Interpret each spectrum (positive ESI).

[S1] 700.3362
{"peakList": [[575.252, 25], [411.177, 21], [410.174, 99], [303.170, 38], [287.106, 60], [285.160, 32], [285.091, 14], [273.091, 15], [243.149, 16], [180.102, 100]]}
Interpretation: Likely formula C35H49N5O8S ([M+H]+, ion C35H50N5O8S+). Class: Tetrapyrroles and derivatives. It comes off at 138 s.
Candidates for C35H49N5O8S [M+H]+, with the chance of each: CCC1=C(C)C(Cc2[nH]c(Cc3[nH]c(CC4NC(=O)C(C)=C4CC)c(C)c3CCC(=O)O)c(CCC(=O)NCCS(=O)(=O)O)c2C)NC1=O (in silico): 0.06; CCC1=C(C)C(Cc2[nH]c(Cc3[nH]c(CC4NC(=O)C(C)=C4CC)c(C)c3CCC(=O)NCCS(=O)(=O)O)c(CCC(=O)O)c2C)NC1=O (in silico): 0.05; something else: 0.89

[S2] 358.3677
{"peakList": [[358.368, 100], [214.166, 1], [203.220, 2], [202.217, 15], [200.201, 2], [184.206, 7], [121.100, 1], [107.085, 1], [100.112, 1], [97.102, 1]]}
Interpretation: Composition C22H48NO2+; not identified further. It comes off at 140 s.
Candidates for C22H48NO2 [M]+, with the chance of each: C[N+](C)(CCCCCCCCCCO)CCCCCCCCCCO (in silico): 0.12; CCCCCCCCC(O)C[N+](C)(C)CC(O)CCCCCCCC (in silico): 0.04; something else: 0.84

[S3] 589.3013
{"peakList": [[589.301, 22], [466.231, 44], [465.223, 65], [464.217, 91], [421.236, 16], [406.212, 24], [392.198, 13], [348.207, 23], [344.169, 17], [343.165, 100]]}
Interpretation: Likely formula C33H40N4O6 ([M+H]+, ion C33H41N4O6+). It comes off at 142 s.
Candidates for C33H40N4O6 [M+H]+, with the chance of each: C=CC1=C(C)C(CC2=NC(=Cc3[nH]c(CC4NC(=O)C(C)=C4CC)c(C)c3CCC(=O)O)C(CCC(=O)O)=C2C)NC1=O: 0.50; something else: 0.50

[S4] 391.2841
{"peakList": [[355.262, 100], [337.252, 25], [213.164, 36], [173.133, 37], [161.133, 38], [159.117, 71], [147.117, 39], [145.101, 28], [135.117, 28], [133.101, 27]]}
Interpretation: Composition C24H39O4+; not identified further. Class: Steroids and steroid derivatives. It comes off at 147 s.

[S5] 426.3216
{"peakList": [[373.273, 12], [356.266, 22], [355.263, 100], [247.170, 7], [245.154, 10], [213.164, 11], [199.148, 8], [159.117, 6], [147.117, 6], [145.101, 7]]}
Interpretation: Tentative: cholic acid (C24H40O5, [M+NH4]+), CC(CCC(=O)O)C1CCC2C3C(O)CC4CC(O)CCC4(C)C3CC(O)C12C, or a close isomer. Class: Lipids and lipid-like molecules / Steroids and steroid derivatives. It comes off at 158 s.

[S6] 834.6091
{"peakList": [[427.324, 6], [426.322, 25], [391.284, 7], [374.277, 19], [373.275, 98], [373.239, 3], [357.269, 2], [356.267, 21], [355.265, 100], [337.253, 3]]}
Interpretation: Composition C48H84NO10+; not identified further. Class: Steroids and steroid derivatives. It comes off at 159 s.

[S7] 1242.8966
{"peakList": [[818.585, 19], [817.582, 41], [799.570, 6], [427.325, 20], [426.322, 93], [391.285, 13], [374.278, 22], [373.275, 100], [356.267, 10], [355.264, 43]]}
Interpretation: Not annotated. It comes off at 159 s.

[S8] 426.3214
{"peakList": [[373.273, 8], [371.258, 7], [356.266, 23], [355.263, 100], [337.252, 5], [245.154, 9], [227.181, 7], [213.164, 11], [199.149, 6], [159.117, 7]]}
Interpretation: Formula C24H40O5, ion [M+NH4]+. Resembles cholic acid (CC(CCC(=O)O)C1CCC2C3C(O)CC4CC(O)CCC4(C)C3CC(O)C12C) but not peak for peak; possibly an isomer. Class: Lipids and lipid-like molecules > Steroids and steroid derivatives. May be an in-source fragment of S6. It comes off at 160 s.

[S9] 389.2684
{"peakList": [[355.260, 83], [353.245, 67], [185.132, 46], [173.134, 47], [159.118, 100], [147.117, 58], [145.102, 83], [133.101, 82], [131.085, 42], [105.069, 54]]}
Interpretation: Composition C24H37O4+; not identified further. Class: Steroids and steroid derivatives. It comes off at 172 s.

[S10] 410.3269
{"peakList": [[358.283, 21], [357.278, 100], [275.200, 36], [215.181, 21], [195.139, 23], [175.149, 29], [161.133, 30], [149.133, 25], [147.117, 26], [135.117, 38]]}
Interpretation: Tentative: Deoxycholic acid (C24H40O4, [M+NH4]+), CC(CCC(=O)O)C1CCC2C3CCC4CC(O)CCC4(C)C3CC(O)C12C, or a close isomer. Alternative with the same formula: ChenoDeoxyCholic acid (CC(CCC(=O)O)C1CCC2C3C(O)CC4CC(O)CCC4(C)C3CCC12C). (Lipids and lipid-like molecules / Steroids and steroid derivatives). It comes off at 190 s.

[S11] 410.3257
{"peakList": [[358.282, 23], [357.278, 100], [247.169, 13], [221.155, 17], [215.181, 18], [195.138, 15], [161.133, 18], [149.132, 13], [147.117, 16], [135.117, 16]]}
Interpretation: C24H40O4, [M+NH4]+: Deoxycholic acid or an isomer (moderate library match). CC(CCC(=O)O)C1CCC2C3CCC4CC(O)CCC4(C)C3CC(O)C12C The spectrum does not separate it from ChenoDeoxyCholic acid (CC(CCC(=O)O)C1CCC2C3C(O)CC4CC(O)CCC4(C)C3CCC12C). It comes off at 192 s.

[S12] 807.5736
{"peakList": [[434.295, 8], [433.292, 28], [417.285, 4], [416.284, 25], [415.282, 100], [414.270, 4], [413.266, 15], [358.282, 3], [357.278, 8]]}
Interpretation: Composition C48H80NaO8+; not identified further. Class: Steroids and steroid derivatives. It comes off at 195 s.

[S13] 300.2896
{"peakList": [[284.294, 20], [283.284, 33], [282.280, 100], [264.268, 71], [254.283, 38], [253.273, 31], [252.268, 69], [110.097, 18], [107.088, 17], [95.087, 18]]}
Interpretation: [M+H]+ of C18H37NO2. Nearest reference: SPB 18:1;O2; the fit is partial. Only the carbons, unsaturation and extra oxygens of the chain are known. (sphingoid base). It comes off at 197 s.

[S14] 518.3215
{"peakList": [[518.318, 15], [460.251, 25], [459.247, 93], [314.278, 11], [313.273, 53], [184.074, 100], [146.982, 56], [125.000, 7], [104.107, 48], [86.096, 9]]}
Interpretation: Composition C24H50NNaO7P+; not identified further. Class: Glycerophospholipids. It comes off at 212 s.

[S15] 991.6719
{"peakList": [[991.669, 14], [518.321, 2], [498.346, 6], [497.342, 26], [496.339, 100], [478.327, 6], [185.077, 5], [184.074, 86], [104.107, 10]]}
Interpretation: Composition C48H101N2O14P2+; not identified further. Class: Glycerophospholipids. It comes off at 212 s.

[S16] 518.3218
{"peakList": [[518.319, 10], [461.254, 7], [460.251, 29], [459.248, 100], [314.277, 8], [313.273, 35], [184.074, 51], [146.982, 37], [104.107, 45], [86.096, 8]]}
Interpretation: Tentative: LPC 16:0 (C24H50NO7P, [M+Na]+). Belongs to lysophosphatidylcholine. It comes off at 213 s.

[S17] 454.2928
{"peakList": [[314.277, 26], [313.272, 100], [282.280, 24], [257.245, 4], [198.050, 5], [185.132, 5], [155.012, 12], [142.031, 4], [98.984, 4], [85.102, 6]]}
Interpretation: Fragments are those of a lysophosphatidylethanolamine. Mass fits LPE 16:0, C21H44NO7P, as [M+H]+. The spectrum gives chain length, not branching or attachment site. It comes off at 214 s.

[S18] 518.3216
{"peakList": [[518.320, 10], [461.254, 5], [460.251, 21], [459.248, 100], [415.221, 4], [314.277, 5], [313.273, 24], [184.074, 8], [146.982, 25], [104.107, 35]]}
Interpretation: [M+Na]+ of C24H50NO7P. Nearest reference: LPC 16:0; the fit is partial. Class: lysophosphatidylcholine. It comes off at 218 s.

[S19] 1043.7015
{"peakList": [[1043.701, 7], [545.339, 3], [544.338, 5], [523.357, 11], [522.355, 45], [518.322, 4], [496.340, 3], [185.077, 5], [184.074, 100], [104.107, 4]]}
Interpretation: Composition C52H105N2O14P2+; not identified further. Class: Glycerophospholipids. It comes off at 221 s.

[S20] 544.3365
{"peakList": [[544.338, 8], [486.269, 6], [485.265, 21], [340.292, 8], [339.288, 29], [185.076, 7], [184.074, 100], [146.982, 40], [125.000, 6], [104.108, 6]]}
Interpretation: Composition C26H52NNaO7P+; not identified further. Class: Glycerophospholipids. It comes off at 223 s.

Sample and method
Source: Mus musculus
MS platform: impact
Genotype: ApoE knockout
Material: feces
Title: ApoE-Knockout Mice Hypoxia Antibiotics
